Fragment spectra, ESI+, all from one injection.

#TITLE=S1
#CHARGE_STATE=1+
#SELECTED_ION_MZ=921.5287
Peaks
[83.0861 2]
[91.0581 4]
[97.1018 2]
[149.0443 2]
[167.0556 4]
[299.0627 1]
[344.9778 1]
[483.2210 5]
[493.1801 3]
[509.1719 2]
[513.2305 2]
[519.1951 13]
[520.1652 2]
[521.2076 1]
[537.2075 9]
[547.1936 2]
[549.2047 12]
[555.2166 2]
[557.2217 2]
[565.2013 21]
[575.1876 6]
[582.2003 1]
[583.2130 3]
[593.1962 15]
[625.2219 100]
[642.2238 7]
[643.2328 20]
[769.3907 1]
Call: Not annotated. Retention 722 s.

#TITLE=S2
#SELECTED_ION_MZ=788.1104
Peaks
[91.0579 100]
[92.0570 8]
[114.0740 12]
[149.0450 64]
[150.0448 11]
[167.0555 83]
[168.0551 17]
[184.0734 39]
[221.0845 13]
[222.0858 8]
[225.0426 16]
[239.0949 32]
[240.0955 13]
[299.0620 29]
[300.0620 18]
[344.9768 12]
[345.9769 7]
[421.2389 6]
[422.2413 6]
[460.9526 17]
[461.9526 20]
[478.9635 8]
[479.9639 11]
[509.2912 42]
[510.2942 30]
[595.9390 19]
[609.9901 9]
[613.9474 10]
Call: Unknown. Retention 723 s.

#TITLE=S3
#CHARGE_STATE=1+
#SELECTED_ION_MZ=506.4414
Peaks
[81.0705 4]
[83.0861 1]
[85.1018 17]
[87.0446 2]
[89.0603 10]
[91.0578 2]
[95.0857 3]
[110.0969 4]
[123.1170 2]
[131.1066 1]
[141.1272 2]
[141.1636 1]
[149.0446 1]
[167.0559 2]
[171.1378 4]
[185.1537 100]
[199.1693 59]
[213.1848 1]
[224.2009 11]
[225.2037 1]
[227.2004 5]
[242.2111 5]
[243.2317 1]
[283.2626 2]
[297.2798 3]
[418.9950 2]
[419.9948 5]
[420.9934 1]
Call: C28H60NO6+; most likely C28H56O6 as [M+NH4]+. No structure assigned. Retention 739 s.
Assigned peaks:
- 85.1018 = C6H13+
- 171.1378 = C10H19O2+
- 185.1537 = C11H21O2+
- 199.1693 = C12H23O2+
- 224.2009 = C14H26NO+
- 227.2004 = C14H27O2+
- 242.2111 = C14H28NO2+
Ranked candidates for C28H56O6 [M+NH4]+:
- 0.19 CCCCCCCCCCCOCCOCCOCCOCCOC(=O)CCCCCCCC (in silico)
- 0.81 something else

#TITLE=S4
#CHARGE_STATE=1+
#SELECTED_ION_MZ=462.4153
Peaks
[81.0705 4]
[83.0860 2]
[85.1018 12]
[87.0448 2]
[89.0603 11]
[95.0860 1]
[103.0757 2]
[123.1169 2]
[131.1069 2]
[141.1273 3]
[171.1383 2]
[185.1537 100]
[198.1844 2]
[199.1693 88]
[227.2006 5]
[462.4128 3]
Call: C26H56NO5+; most likely C26H52O5 as [M+NH4]+. No structure assigned. Class: Fatty Acyls. Retention 742 s.
Assigned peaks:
- 81.0705 = C6H9+
- 85.1018 = C6H13+
- 185.1537 = C11H21O2+
- 199.1693 = C12H23O2+
- 227.2006 = C14H27O2+
- 462.4128 = C26H56NO5+ (precursor)
Ranked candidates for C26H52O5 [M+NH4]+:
- 0.20 CCCCCCCCCCCOCCOCCOCCOC(=O)CCCCCCCC (in silico)
- 0.80 something else

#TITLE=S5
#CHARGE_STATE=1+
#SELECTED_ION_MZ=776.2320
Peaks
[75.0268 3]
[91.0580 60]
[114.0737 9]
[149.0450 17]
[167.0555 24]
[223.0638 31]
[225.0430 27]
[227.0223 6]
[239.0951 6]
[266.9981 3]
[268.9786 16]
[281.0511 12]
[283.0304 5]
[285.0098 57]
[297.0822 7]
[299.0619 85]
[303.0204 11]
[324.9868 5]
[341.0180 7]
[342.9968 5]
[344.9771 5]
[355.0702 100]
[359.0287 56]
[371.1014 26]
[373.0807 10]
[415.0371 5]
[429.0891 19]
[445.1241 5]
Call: No confident match or formula. Retention 752 s.

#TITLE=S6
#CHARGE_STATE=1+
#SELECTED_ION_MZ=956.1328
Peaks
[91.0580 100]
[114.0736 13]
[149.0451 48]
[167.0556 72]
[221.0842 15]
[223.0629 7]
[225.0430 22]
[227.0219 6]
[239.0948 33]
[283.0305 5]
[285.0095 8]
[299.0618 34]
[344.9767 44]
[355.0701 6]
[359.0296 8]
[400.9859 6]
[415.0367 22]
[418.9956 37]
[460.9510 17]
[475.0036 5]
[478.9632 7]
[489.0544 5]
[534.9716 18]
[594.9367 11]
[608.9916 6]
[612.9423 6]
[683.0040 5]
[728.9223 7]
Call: Unknown. Retention 780 s.

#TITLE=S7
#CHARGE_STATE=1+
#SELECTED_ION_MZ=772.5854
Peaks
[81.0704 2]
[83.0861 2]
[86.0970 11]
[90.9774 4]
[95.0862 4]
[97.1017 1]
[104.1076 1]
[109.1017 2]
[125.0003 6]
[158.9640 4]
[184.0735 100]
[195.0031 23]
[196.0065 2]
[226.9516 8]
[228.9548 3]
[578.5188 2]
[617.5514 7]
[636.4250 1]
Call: Composition C43H83NO8P+; not identified further. Class: Glycerophospholipids. Retention 785 s.
Assigned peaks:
- 86.0970 = C5H12N+
- 125.0003 = C2H6O4P+
- 184.0735 = C5H15NO4P+
- 617.5514 = C40H73O4+

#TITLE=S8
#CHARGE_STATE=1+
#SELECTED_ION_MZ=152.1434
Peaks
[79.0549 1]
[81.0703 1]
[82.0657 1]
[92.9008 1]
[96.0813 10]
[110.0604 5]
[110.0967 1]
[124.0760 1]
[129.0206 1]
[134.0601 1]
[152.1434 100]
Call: Composition C10H18N+; not identified further. Retention 865 s.
Assigned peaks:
- 79.0549 = C6H7+ (C4H11N lost)
- 81.0703 = C6H9+ (C4H9N lost)
- 82.0657 = C5H8N+ (C5H10 lost)
- 96.0813 = C6H10N+ (C4H8 lost)
- 110.0967 = C7H12N+ (C3H6 lost)
- 152.1434 = C10H18N+ (precursor)

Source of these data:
Source given for the study: environmental samples
MS platform: Q Exactive
Preparation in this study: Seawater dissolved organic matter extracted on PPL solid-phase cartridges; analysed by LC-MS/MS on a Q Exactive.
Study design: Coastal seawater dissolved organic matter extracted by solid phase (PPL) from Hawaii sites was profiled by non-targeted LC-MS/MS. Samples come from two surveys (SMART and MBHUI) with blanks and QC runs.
This injection: extract: PPL solid phase extraction; setting: coastal survey (SMART); material: seawater dissolved organic matter (PPL extract)
Project: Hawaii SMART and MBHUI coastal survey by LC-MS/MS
